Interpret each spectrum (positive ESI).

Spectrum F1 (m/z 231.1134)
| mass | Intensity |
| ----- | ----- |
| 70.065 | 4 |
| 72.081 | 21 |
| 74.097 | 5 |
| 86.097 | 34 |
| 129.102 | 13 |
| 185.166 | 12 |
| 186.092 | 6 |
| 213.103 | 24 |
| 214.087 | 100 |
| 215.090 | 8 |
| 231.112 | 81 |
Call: Ion formula C13H15N2O2+; adduct and structure open. Retention 127 s.
Assigned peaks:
231.112 = precursor
214.087 = C13H12NO2+
213.103 = C13H13N2O+
186.092 = C12H12NO+
72.081 = C4H10N+
70.065 = C4H8N+

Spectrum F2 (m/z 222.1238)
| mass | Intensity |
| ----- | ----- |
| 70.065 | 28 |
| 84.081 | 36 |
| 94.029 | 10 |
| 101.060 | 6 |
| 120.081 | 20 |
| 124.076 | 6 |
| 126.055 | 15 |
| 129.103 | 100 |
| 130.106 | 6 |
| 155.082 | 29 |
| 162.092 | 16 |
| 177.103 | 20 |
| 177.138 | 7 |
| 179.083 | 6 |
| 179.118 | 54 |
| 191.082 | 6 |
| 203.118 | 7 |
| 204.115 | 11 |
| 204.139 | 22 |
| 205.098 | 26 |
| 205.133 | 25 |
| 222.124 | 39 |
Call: Ion C11H16N3O2+, likely [M+H]+ of C11H15N3O2; structure open. Retention 128 s.
Assigned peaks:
222.124 = precursor
205.098 = C11H13N2O2+
204.115 = C11H14N3O+
191.082 = C10H11N2O2+
179.118 = C10H15N2O+
179.083 = C9H11N2O2+
177.103 = C10H13N2O+
162.092 = C10H12NO+
155.082 = C7H11N2O2+
129.103 = C6H13N2O+
126.055 = C6H8NO2+
124.076 = C7H10NO+
120.081 = C8H10N+
101.060 = C5H9O2+
94.029 = C5H4NO+
84.081 = C5H10N+
70.065 = C4H8N+

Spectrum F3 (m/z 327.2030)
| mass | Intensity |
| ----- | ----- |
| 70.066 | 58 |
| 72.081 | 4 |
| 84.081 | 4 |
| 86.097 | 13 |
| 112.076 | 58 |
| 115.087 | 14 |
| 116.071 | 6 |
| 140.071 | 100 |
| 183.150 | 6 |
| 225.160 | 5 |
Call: Ion C15H27N4O4+, likely [M+H]+ of C15H26N4O4; structure open. Class: Polypeptides. Retention 128 s.
Assigned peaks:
225.160 = C12H21N2O2+
183.150 = C10H19N2O+
140.071 = C7H10NO2+
116.071 = C5H10NO2+
115.087 = C5H11N2O+
112.076 = C6H10NO+
86.097 = C5H12N+
84.081 = C5H10N+
72.081 = C4H10N+
70.066 = C4H8N+

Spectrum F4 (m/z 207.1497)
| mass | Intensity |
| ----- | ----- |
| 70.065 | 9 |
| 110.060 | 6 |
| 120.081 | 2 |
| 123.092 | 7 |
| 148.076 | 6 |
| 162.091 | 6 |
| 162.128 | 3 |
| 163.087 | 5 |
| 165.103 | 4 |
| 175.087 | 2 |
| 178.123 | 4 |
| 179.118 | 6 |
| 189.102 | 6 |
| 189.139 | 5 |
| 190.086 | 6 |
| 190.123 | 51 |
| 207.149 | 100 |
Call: Ion formula C12H19N2O+; adduct and structure open. Retention 129 s.
Assigned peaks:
207.149 = precursor
190.123 = C12H16NO+
189.139 = C12H17N2+
179.118 = C10H15N2O+
178.123 = C11H16NO+
165.103 = C9H13N2O+
163.087 = C9H11N2O+
162.128 = C11H16N+
162.091 = C10H12NO+
148.076 = C9H10NO+
123.092 = C7H11N2+
120.081 = C8H10N+
110.060 = C6H8NO+
70.065 = C4H8N+

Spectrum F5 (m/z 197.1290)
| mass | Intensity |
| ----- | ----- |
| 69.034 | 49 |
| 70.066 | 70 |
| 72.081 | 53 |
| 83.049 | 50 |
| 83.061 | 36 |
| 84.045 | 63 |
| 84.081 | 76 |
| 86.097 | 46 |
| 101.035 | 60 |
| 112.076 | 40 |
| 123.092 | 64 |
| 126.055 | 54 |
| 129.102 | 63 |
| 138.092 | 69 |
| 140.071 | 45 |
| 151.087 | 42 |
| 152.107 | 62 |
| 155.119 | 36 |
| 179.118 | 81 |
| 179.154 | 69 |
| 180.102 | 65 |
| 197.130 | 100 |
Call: Tentative composition C10H17N2O2+. Retention 130 s.
Assigned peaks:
197.130 = precursor
180.102 = C10H14NO2+
179.118 = C10H15N2O+
155.119 = C8H15N2O+
152.107 = C9H14NO+
151.087 = C8H11N2O+
140.071 = C7H10NO2+
138.092 = C8H12NO+
129.102 = C6H13N2O+
126.055 = C6H8NO2+
123.092 = C7H11N2+
112.076 = C6H10NO+
101.035 = C3H5N2O2+
86.097 = C5H12N+
84.081 = C5H10N+
84.045 = C4H6NO+
83.061 = C4H7N2+
83.049 = C5H7O+
72.081 = C4H10N+
70.066 = C4H8N+
69.034 = C4H5O+

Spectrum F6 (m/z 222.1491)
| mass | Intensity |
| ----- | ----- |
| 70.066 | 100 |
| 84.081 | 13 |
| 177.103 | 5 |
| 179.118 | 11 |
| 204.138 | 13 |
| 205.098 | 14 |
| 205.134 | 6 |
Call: Ion formula C13H20NO2+; adduct and structure open. Retention 130 s.
Assigned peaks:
204.138 = C13H18NO+
84.081 = C5H10N+
70.066 = C4H8N+

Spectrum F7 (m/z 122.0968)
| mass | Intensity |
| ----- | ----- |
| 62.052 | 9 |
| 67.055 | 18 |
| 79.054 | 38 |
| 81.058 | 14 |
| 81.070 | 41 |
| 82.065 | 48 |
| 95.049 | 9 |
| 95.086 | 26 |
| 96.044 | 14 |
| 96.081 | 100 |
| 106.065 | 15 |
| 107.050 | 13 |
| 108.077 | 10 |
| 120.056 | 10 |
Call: Ion formula C8H12N+; adduct and structure open. Retention 130 s.
Assigned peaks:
106.065 = C7H8N+
96.081 = C6H10N+
95.086 = C7H11+
82.065 = C5H8N+
81.070 = C6H9+
79.054 = C6H7+
67.055 = C5H7+

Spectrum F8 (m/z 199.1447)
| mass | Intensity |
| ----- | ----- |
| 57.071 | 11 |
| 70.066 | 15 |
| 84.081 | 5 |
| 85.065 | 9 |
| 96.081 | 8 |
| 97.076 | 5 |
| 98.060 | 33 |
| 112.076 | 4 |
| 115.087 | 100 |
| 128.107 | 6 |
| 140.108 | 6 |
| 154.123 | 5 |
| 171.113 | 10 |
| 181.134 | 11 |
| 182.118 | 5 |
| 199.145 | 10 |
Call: Ion formula C10H19N2O2+; adduct and structure open. Retention 131 s.
Assigned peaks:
199.145 = precursor
182.118 = C10H16NO2+
181.134 = C10H17N2O+
171.113 = C8H15N2O2+
154.123 = C9H16NO+
140.108 = C8H14NO+
128.107 = C7H14NO+
115.087 = C5H11N2O+
112.076 = C6H10NO+
98.060 = C5H8NO+
97.076 = C5H9N2+
96.081 = C6H10N+
85.065 = C5H9O+
84.081 = C5H10N+
70.066 = C4H8N+
57.071 = C4H9+

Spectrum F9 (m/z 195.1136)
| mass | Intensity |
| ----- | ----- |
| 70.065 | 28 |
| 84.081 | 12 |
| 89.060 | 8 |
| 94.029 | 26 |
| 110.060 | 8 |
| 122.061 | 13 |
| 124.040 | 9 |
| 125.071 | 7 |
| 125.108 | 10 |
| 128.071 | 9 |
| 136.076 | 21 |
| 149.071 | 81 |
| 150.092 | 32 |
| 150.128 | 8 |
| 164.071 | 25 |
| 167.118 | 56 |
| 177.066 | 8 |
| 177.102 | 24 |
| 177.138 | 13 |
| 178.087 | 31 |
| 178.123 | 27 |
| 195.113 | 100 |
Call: Ion formula C10H15N2O2+; adduct and structure open. Retention 131 s.
Assigned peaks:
195.113 = precursor
178.087 = C10H12NO2+
177.102 = C10H13N2O+
167.118 = C9H15N2O+
164.071 = C9H10NO2+
150.092 = C9H12NO+
149.071 = C8H9N2O+
136.076 = C8H10NO+
128.071 = C6H10NO2+
125.108 = C7H13N2+
125.071 = C6H9N2O+
124.040 = C6H6NO2+
122.061 = C7H8NO+
110.060 = C6H8NO+
94.029 = C5H4NO+
84.081 = C5H10N+
70.065 = C4H8N+

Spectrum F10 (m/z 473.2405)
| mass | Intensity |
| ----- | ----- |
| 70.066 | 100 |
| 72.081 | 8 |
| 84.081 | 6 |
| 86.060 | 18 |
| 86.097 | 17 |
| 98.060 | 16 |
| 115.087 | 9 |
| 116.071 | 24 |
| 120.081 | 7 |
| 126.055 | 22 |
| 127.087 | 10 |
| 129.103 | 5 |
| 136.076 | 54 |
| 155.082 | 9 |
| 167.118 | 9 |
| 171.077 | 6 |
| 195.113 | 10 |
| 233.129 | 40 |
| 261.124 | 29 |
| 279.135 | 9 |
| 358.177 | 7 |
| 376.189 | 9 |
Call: Ion C24H33N4O6+, likely [M+H]+ of C24H32N4O6; structure open. Class: Polypeptides. Retention 132 s.
Candidates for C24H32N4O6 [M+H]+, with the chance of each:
O=C(O)C1CCCN1C(=O)C(Cc1ccc(O)cc1)NC(=O)C1CCCN1C(=O)C1CCCN1 (in silico) (0.13)
none of these (0.87)
Assigned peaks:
376.189 = C19H26N3O5+
358.177 = C19H24N3O4+
279.135 = C14H19N2O4+
261.124 = C14H17N2O3+
233.129 = C13H17N2O2+
195.113 = C10H15N2O2+
171.077 = C7H11N2O3+
167.118 = C9H15N2O+
155.082 = C7H11N2O2+
136.076 = C8H10NO+
129.103 = C6H13N2O+
127.087 = C6H11N2O+
126.055 = C6H8NO2+
120.081 = C8H10N+
116.071 = C5H10NO2+
115.087 = C5H11N2O+
98.060 = C5H8NO+
86.097 = C5H12N+
86.060 = C4H8NO+
84.081 = C5H10N+
72.081 = C4H10N+
70.066 = C4H8N+

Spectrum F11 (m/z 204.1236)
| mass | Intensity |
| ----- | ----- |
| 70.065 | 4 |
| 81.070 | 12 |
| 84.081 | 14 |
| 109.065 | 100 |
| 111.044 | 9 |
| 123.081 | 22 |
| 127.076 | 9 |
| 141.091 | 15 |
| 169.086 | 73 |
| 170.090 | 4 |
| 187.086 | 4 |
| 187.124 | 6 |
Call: Ion C9H18NO4+, likely [M+NH4]+ of C9H14O4; structure open. Class: Lactones. Retention 132 s.
Candidates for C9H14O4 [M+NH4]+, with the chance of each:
3-(2,2-dimethyl-5-oxooxolan-3-yl)propanoic acid, CC1(C)OC(=O)CC1CCC(=O)O (0.06)
3-hydroxy-5,5-dimethyl-3-(2-oxopropyl)oxolan-2-one, CC(=O)CC1(O)CC(C)(C)OC1=O (0.04)
none of these (0.90)
Assigned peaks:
169.086 = C9H13O3+
141.091 = C8H13O2+
127.076 = C7H11O2+
123.081 = C8H11O+
111.044 = C6H7O2+
109.065 = C7H9O+
81.070 = C6H9+

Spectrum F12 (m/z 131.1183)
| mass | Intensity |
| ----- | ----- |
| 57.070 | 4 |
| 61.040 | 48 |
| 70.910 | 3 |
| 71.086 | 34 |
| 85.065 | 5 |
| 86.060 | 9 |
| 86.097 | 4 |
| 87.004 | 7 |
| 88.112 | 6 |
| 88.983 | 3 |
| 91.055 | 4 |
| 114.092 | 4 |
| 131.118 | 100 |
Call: Ion C6H15N2O+, likely [M+H]+ of C6H14N2O; structure open. Retention 133 s.
Assigned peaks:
131.118 = precursor
114.092 = C6H12NO+
88.112 = C5H14N+
86.097 = C5H12N+
86.060 = C4H8NO+
85.065 = C5H9O+
71.086 = C5H11+
57.070 = C4H9+

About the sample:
Organism or sample type: Homo sapiens
MS platform: Q Exactive
Treatment: hydrogen peroxide bleaching
Method: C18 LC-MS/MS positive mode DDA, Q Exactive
Material: tooth crown (enamel and dentin)
Dataset: phase 3 300 human teeth samples
